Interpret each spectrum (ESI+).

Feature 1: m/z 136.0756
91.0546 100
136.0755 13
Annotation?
The ion is C8H10NO+. Confidence 1.00. RT = 0.9 min.
Peak formulas, by exact mass: 136.0755 = C8H10NO+ precursor; 91.0546 = C7H7+ (CH3NO lost)

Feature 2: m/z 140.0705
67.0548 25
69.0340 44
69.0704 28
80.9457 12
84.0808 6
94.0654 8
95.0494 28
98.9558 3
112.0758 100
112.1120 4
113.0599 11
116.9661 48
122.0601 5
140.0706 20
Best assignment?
The ion is C7H10NO2+. Confidence 1.00. RT = 1.0 min.
Peak formulas, by exact mass: 140.0706 = C7H10NO2+ precursor; 122.0601 = C7H8NO+ (H2O lost); 113.0599 = C6H9O2+ (HCN lost); 112.0758 = C6H10NO+ (CO lost); 95.0494 = C6H7O+ (CH3NO lost); 94.0654 = C6H8N+ (CH2O2 lost); 84.0808 = C5H10N+ (C2O2 lost); 69.0704 = C5H9+ (C2HNO2 lost); 69.0340 = C4H5O+ (C3H5NO lost); 67.0548 = C5H7+ (C2H3NO2 lost)
Ranked candidates: 5-methyl-6-oxopiperidine-2-carboxylic acid, CC1CCC(C(=O)O)NC1=O as [M+H-H2O]+ 0.05; 3,5-dimethyl-3H-pyridine-2,6-dione, CC1=CC(C)C(=O)NC1=O as [M+H]+ 0.03; CCC1=C(C)C(=O)NC1=O as [M+H]+ 0.03; none of these 0.89

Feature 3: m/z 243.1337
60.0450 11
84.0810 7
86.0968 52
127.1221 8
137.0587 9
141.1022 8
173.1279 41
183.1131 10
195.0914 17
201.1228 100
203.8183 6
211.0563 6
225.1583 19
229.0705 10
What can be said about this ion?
The ion is C11H19N2O4+. Class: Carboxylic acids and derivatives. Confidence 0.99. RT = 1.0 min.
Peak formulas, by exact mass: 201.1228 = C9H17N2O3+ (C2H2O lost); 183.1131 = C9H15N2O2+ (C2H4O2 lost); 173.1279 = C8H17N2O2+ (C3H2O2 lost); 141.1022 = C7H13N2O+; 127.1221 = C7H15N2+; 86.0968 = C5H12N+; 84.0810 = C5H10N+; 60.0450 = C2H6NO+

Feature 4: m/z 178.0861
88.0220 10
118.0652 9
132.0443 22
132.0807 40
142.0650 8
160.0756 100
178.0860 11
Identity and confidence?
C10H12NO2+; most likely C10H11NO2 as [M+H]+. No structure assigned. Confidence 0.90. RT = 1.1 min.
Peak formulas, by exact mass: 178.0860 = C10H12NO2+ precursor; 160.0756 = C10H10NO+ (H2O lost); 142.0650 = C10H8N+ (2 H2O lost); 132.0807 = C9H10N+ (CH2O2 lost); 132.0443 = C8H6NO+ (C2H6O lost); 118.0652 = C8H8N+ (C2H4O2 lost)
Ranked candidates for C10H11NO2 [M+H]+: 3-(2-hydroxyethyl)-1,3-dihydroindol-2-one, O=C1Nc2ccccc2C1CCO 0.09; 3-hydroxy-1,3,4,5-tetrahydro-1-benzazepin-2-one, O=C1Nc2ccccc2CCC1O 0.08; 3a-Hydroxyfuroindoline, OC12CCOC1Nc1ccccc12 0.04; CC1c2ccccc2NC(=O)C1O (in silico) 0.03; none of these 0.76

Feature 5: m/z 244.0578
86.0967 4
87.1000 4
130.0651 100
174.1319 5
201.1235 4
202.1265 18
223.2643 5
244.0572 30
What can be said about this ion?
The ion is C11H11NNaO4+. This ion alone may not settle the call. Confidence 0.96. RT = 1.1 min.
Peak formulas, by exact mass: 244.0572 = C11H11NNaO4+ precursor; 130.0651 = C9H8N+

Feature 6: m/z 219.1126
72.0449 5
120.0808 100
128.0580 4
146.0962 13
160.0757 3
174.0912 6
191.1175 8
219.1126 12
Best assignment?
The ion is C12H15N2O2+. Class: Carboxylic acids and derivatives. Confidence 1.00. RT = 1.3 min.
Peak formulas, by exact mass: 219.1126 = C12H15N2O2+ precursor; 191.1175 = C11H15N2O+ (CO lost); 174.0912 = C11H12NO+ (CH3NO lost); 146.0962 = C10H12N+ (C2H3NO2 lost); 120.0808 = C8H10N+ (C4H5NO2 lost); 72.0449 = C3H6NO+
Ranked candidates for C12H14N2O2 [M+H]+: Cyclo(L-Phe-Ala), CC1NC(=O)C(Cc2ccccc2)NC1=O 0.46; none of these 0.54

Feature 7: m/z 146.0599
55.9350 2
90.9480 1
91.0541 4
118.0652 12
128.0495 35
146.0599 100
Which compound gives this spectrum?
The ion is C9H8NO+. Confidence 1.00. RT = 1.3 min.
Peak formulas, by exact mass: 146.0599 = C9H8NO+ precursor; 128.0495 = C9H6N+ (H2O lost); 118.0652 = C8H8N+ (CO lost); 91.0541 = C7H7+ (C2HNO lost)

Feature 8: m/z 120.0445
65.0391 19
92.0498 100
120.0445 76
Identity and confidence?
The ion is C7H6NO+. Possibly formed in the source. Confidence 1.00. RT = 1.3 min.
Peak formulas, by exact mass: 120.0445 = C7H6NO+ precursor; 92.0498 = C6H6N+ (CO lost); 65.0391 = C5H5+ (C2HNO lost)

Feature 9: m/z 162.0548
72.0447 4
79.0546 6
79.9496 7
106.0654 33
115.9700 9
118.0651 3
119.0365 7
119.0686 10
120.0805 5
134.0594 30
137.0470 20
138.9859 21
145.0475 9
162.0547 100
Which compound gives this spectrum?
The ion is C9H8NO2+. Confidence 1.00. RT = 1.3 min.
Peak formulas, by exact mass: 162.0547 = C9H8NO2+ precursor; 137.0470 = C7H7NO2+•; 134.0594 = C8H8NO+ (CO lost); 119.0365 = C7H5NO+•; 118.0651 = C8H8N+ (CO2 lost); 106.0654 = C7H8N+ (C2O2 lost); 79.0546 = C6H7+ (C3HNO2 lost)

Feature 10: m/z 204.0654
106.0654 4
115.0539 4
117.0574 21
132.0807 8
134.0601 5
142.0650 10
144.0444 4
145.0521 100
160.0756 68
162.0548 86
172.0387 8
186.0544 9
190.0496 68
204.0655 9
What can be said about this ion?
C11H10NO3+; most likely C11H9NO3 as [M+H]+. No structure assigned. Confidence 0.96. RT = 1.4 min.
Peak formulas, by exact mass: 204.0655 = C11H10NO3+ precursor; 190.0496 = C10H8NO3+ (CH2 lost); 186.0544 = C11H8NO2+ (H2O lost); 172.0387 = C10H6NO2+ (CH4O lost); 162.0548 = C9H8NO2+ (C2H2O lost); 160.0756 = C10H10NO+ (CO2 lost); 145.0521 = C9H7NO+•; 142.0650 = C10H8N+ (CH2O3 lost); 134.0601 = C8H8NO+ (C3H2O2 lost); 132.0807 = C9H10N+ (C2O3 lost); 117.0574 = C8H7N+•; 115.0539 = C9H7+ (C2H3NO3 lost); 106.0654 = C7H8N+ (C4H2O3 lost)

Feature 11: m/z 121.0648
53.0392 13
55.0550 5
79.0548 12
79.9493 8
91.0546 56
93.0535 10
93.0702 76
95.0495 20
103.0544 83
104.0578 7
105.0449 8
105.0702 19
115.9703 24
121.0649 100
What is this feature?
The ion is C8H9O+. Confidence 1.00. RT = 1.4 min.
Peak formulas, by exact mass: 121.0649 = C8H9O+ precursor; 103.0544 = C8H7+ (H2O lost); 95.0495 = C6H7O+ (C2H2 lost); 93.0702 = C7H9+ (CO lost); 91.0546 = C7H7+ (CH2O lost); 79.0548 = C6H7+ (C2H2O lost); 55.0550 = C4H7+ (C4H2O lost); 53.0392 = C4H5+ (C4H4O lost)

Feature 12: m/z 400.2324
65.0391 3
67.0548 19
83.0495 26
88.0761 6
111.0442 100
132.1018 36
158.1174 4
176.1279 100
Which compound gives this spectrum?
Ion formula probably C20H34NO7+. Confidence 0.86. RT = 1.4 min.
Peak formulas, by exact mass: 176.1279 = C8H18NO3+; 158.1174 = C8H16NO2+; 132.1018 = C6H14NO2+; 111.0442 = C6H7O2+; 88.0761 = C4H10NO+; 83.0495 = C5H7O+; 67.0548 = C5H7+

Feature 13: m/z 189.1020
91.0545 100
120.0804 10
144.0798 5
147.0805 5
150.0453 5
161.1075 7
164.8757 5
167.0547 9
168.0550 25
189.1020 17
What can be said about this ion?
C11H13N2O+; most likely C11H12N2O as [M+H]+. No structure assigned. Confidence 0.95. RT = 1.4 min.
Peak formulas, by exact mass: 189.1020 = C11H13N2O+ precursor; 161.1075 = C10H13N2+ (CO lost); 147.0805 = C10H11O+ (CH2N2 lost); 120.0804 = C8H10N+ (C3H3NO lost); 91.0545 = C7H7+ (C4H6N2O lost)

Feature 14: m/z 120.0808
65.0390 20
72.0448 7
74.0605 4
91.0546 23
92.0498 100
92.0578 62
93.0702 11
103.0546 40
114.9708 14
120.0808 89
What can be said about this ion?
The ion is C8H10N+. Confidence 1.00. RT = 1.5 min.
Peak formulas, by exact mass: 120.0808 = C8H10N+ precursor; 103.0546 = C8H7+ (NH3 lost); 93.0702 = C7H9+ (HCN lost); 92.0498 = C6H6N+ (C2H4 lost); 91.0546 = C7H7+ (CH3N lost); 65.0390 = C5H5+ (C3H5N lost)

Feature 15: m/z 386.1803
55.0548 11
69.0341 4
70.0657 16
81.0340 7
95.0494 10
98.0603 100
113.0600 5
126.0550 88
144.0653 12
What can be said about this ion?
The ion is C18H28NO8+. Confidence 0.99. RT = 1.5 min.
Peak formulas, by exact mass: 144.0653 = C6H10NO3+; 126.0550 = C6H8NO2+; 113.0600 = C6H9O2+; 98.0603 = C5H8NO+; 95.0494 = C6H7O+; 81.0340 = C5H5O+; 70.0657 = C4H8N+; 69.0341 = C4H5O+; 55.0548 = C4H7+

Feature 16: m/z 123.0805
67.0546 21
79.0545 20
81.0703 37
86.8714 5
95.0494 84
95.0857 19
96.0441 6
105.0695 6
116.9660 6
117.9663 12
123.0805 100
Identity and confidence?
The ion is C8H11O+. Confidence 1.00. RT = 1.5 min.
Peak formulas, by exact mass: 123.0805 = C8H11O+ precursor; 105.0695 = C8H9+ (H2O lost); 95.0857 = C7H11+ (CO lost); 95.0494 = C6H7O+ (C2H4 lost); 81.0703 = C6H9+ (C2H2O lost); 79.0545 = C6H7+ (C2H4O lost); 67.0546 = C5H7+ (C3H4O lost)

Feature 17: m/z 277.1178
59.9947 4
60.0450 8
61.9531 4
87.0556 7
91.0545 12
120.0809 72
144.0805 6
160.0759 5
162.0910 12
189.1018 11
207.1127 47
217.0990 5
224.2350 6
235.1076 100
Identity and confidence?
C14H17N2O4+; most likely C14H16N2O4 as [M+H]+. No structure assigned. Confidence 0.94. RT = 1.5 min.
Peak formulas, by exact mass: 235.1076 = C12H15N2O3+ (C2H2O lost); 207.1127 = C11H15N2O2+ (C3H2O2 lost); 189.1018 = C11H13N2O+ (C3H4O3 lost); 162.0910 = C10H12NO+; 160.0759 = C10H10NO+; 144.0805 = C10H10N+; 120.0809 = C8H10N+; 91.0545 = C7H7+; 87.0556 = C3H7N2O+; 60.0450 = C2H6NO+

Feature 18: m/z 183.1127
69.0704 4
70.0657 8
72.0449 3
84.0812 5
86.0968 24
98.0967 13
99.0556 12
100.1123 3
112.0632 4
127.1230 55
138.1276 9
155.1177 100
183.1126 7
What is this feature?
The ion is C9H15N2O2+. Class: Carboxylic acids and derivatives. Confidence 0.97. RT = 1.5 min.
Peak formulas, by exact mass: 183.1126 = C9H15N2O2+ precursor; 155.1177 = C8H15N2O+ (CO lost); 127.1230 = C7H15N2+ (C2O2 lost); 99.0556 = C4H7N2O+ (C5H8O lost); 98.0967 = C6H12N+ (C3H3NO2 lost); 86.0968 = C5H12N+ (C4H3NO2 lost); 84.0812 = C5H10N+ (C4H5NO2 lost); 70.0657 = C4H8N+; 69.0704 = C5H9+
Ranked candidates for C9H14N2O2 [M+H]+: Cyclo(dehydroala-Leu), C=C1NC(=O)C(CC(C)C)NC1=O 0.22; Cyclo-(dehydroAla-Ile), C=C1NC(=O)C(C(C)CC)NC1=O 0.04; none of these 0.74

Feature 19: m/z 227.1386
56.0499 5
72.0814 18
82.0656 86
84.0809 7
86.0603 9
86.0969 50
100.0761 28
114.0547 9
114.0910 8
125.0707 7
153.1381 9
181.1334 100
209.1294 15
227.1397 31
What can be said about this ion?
C11H19N2O3+; most likely C11H18N2O3 as [M+H]+. No structure assigned. Class: Carboxylic acids and derivatives. Confidence 0.90. RT = 1.6 min.
Peak formulas, by exact mass: 227.1397 = C11H19N2O3+ precursor; 209.1294 = C11H17N2O2+ (H2O lost); 181.1334 = C10H17N2O+ (CH2O2 lost); 153.1381 = C9H17N2+ (C2H2O3 lost); 125.0707 = C6H9N2O+; 114.0910 = C6H12NO+; 114.0547 = C5H8NO2+; 100.0761 = C5H10NO+; 86.0969 = C5H12N+; 86.0603 = C4H8NO+; 84.0809 = C5H10N+; 82.0656 = C5H8N+; 72.0814 = C4H10N+; 56.0499 = C3H6N+
Ranked candidates for C11H18N2O3 [M+H]+: CC(C)C(NC(=O)C1CCC=CN1)C(=O)O (in silico) 0.09; CC(C)C1NC(=O)C2CCCC(O)N2C1=O (in silico) 0.03; none of these 0.88

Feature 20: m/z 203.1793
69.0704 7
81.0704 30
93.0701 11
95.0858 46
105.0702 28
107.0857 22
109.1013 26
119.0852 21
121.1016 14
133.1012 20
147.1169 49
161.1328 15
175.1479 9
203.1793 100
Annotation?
The ion is C15H23+. Confidence 1.00. RT = 1.6 min.
Peak formulas, by exact mass: 203.1793 = C15H23+ precursor; 175.1479 = C13H19+ (C2H4 lost); 161.1328 = C12H17+ (C3H6 lost); 147.1169 = C11H15+ (C4H8 lost); 133.1012 = C10H13+ (C5H10 lost); 121.1016 = C9H13+ (C6H10 lost); 119.0852 = C9H11+ (C6H12 lost); 109.1013 = C8H13+ (C7H10 lost); 107.0857 = C8H11+ (C7H12 lost); 105.0702 = C8H9+ (C7H14 lost); 95.0858 = C7H11+; 93.0701 = C7H9+; 81.0704 = C6H9+; 69.0704 = C5H9+

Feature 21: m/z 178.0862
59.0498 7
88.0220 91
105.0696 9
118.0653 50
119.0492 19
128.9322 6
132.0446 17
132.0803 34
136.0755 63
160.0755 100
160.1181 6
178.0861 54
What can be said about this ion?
The ion is C10H12NO2+. This ion alone may not settle the call. Confidence 0.94. RT = 1.6 min.
Peak formulas, by exact mass: 178.0861 = C10H12NO2+ precursor; 160.0755 = C10H10NO+ (H2O lost); 136.0755 = C8H10NO+ (C2H2O lost); 132.0803 = C9H10N+ (CH2O2 lost); 132.0446 = C8H6NO+ (C2H6O lost); 119.0492 = C8H7O+ (C2H5NO lost); 118.0653 = C8H8N+ (C2H4O2 lost); 105.0696 = C8H9+ (C2H3NO2 lost); 59.0498 = C3H7O+

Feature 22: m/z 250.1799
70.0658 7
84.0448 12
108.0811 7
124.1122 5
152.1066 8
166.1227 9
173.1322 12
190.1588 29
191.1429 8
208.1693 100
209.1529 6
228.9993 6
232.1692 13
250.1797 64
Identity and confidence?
The ion is C15H24NO2+. Confidence 0.99. RT = 1.7 min.
Peak formulas, by exact mass: 250.1797 = C15H24NO2+ precursor; 232.1692 = C15H22NO+ (H2O lost); 209.1529 = C13H21O2+ (C2H3N lost); 208.1693 = C13H22NO+ (C2H2O lost); 191.1429 = C13H19O+ (C2H5NO lost); 190.1588 = C13H20N+ (C2H4O2 lost); 173.1322 = C13H17+ (C2H7NO2 lost); 166.1227 = C10H16NO+ (C5H8O lost); 152.1066 = C9H14NO+ (C6H10O lost); 124.1122 = C8H14N+; 108.0811 = C7H10N+; 84.0448 = C4H6NO+; 70.0658 = C4H8N+

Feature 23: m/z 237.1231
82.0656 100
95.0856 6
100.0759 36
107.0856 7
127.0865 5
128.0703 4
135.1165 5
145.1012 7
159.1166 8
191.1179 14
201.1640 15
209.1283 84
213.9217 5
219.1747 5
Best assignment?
The ion is C12H17N2O3+. Confidence 0.99. RT = 1.7 min.
Peak formulas, by exact mass: 209.1283 = C11H17N2O2+ (CO lost); 191.1179 = C11H15N2O+ (CH2O2 lost); 145.1012 = C11H13+ (CH4N2O3 lost); 135.1165 = C10H15+; 128.0703 = C6H10NO2+; 127.0865 = C6H11N2O+; 107.0856 = C8H11+; 100.0759 = C5H10NO+; 95.0856 = C7H11+; 82.0656 = C5H8N+

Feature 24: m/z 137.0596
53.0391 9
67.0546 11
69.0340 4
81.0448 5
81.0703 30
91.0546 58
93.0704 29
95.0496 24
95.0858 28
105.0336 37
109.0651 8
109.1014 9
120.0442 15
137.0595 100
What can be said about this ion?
The ion is C8H9O2+. Class: Benzene and substituted derivatives. Confidence 1.00. RT = 1.7 min.
Peak formulas, by exact mass: 137.0595 = C8H9O2+ precursor; 109.0651 = C7H9O+ (CO lost); 105.0336 = C7H5O+ (CH4O lost); 95.0496 = C6H7O+ (C2H2O lost); 93.0704 = C7H9+ (CO2 lost); 91.0546 = C7H7+ (CH2O2 lost); 81.0703 = C6H9+ (C2O2 lost); 69.0340 = C4H5O+ (C4H4O lost); 67.0546 = C5H7+ (C3H2O2 lost); 53.0391 = C4H5+ (C4H4O2 lost)

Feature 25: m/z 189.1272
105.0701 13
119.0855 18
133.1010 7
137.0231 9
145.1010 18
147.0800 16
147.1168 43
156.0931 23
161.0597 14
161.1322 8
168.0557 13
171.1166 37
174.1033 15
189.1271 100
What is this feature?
The ion is C13H17O+. Confidence 1.00. RT = 1.7 min.
Peak formulas, by exact mass: 189.1271 = C13H17O+ precursor; 174.1033 = C12H14O+•; 171.1166 = C13H15+ (H2O lost); 161.1322 = C12H17+ (CO lost); 156.0931 = C12H12+•; 147.1168 = C11H15+ (C2H2O lost); 147.0800 = C10H11O+ (C3H6 lost); 145.1010 = C11H13+ (C2H4O lost); 133.1010 = C10H13+ (C3H4O lost); 119.0855 = C9H11+ (C4H6O lost); 105.0701 = C8H9+ (C5H8O lost)

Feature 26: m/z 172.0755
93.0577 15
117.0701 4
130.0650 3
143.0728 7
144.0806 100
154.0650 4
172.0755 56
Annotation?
The ion is C11H10NO+. Confidence 1.00. RT = 1.8 min.
Peak formulas, by exact mass: 172.0755 = C11H10NO+ precursor; 154.0650 = C11H8N+ (H2O lost); 144.0806 = C10H10N+ (CO lost); 117.0701 = C9H9+ (C2HNO lost); 93.0577 = C6H7N+•

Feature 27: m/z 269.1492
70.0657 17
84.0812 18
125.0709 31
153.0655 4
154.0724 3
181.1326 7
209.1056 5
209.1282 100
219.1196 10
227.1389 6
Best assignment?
C13H21N2O4+; most likely C13H20N2O4 as [M+H]+. No structure assigned. Class: Carboxylic acids and derivatives. Confidence 0.93. RT = 1.8 min.
Peak formulas, by exact mass: 227.1389 = C11H19N2O3+ (C2H2O lost); 209.1282 = C11H17N2O2+ (C2H4O2 lost); 125.0709 = C6H9N2O+; 84.0812 = C5H10N+; 70.0657 = C4H8N+

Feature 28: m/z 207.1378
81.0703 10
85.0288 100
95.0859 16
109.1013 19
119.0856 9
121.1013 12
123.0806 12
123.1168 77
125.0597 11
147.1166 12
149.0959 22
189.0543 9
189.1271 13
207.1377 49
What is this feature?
The ion is C13H19O2+. Confidence 0.99. RT = 1.8 min.
Peak formulas, by exact mass: 207.1377 = C13H19O2+ precursor; 189.1271 = C13H17O+ (H2O lost); 149.0959 = C10H13O+ (C3H6O lost); 147.1166 = C11H15+ (C2H4O2 lost); 125.0597 = C7H9O2+ (C6H10 lost); 123.1168 = C9H15+ (C4H4O2 lost); 123.0806 = C8H11O+ (C5H8O lost); 121.1013 = C9H13+ (C4H6O2 lost); 119.0856 = C9H11+ (C4H8O2 lost); 109.1013 = C8H13+ (C5H6O2 lost); 95.0859 = C7H11+; 85.0288 = C4H5O2+; 81.0703 = C6H9+

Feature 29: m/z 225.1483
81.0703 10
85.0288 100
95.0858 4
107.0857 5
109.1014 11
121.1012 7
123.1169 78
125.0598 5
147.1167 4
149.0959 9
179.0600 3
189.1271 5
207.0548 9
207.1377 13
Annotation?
The ion is C13H21O3+. Confidence 1.00. RT = 1.8 min.
Peak formulas, by exact mass: 207.1377 = C13H19O2+ (H2O lost); 189.1271 = C13H17O+ (2 H2O lost); 149.0959 = C10H13O+ (C3H8O2 lost); 125.0598 = C7H9O2+; 123.1169 = C9H15+; 121.1012 = C9H13+; 109.1014 = C8H13+; 107.0857 = C8H11+; 85.0288 = C4H5O2+; 81.0703 = C6H9+

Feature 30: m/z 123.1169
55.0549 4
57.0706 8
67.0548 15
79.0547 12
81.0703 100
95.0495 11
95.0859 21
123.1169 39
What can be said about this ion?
The ion is C9H15+. Confidence 1.00. RT = 1.8 min.
Peak formulas, by exact mass: 123.1169 = C9H15+ precursor; 95.0859 = C7H11+ (C2H4 lost); 81.0703 = C6H9+ (C3H6 lost); 79.0547 = C6H7+ (C3H8 lost); 67.0548 = C5H7+ (C4H8 lost); 57.0706 = C4H9+ (C5H6 lost)

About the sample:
Organism or sample type: Streptomyces sp.
Acquired on: Q Exactive HF
Study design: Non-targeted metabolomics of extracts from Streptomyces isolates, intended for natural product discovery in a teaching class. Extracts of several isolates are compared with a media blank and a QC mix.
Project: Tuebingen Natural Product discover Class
Tags: Natural compounds, Streptomyces
Accession: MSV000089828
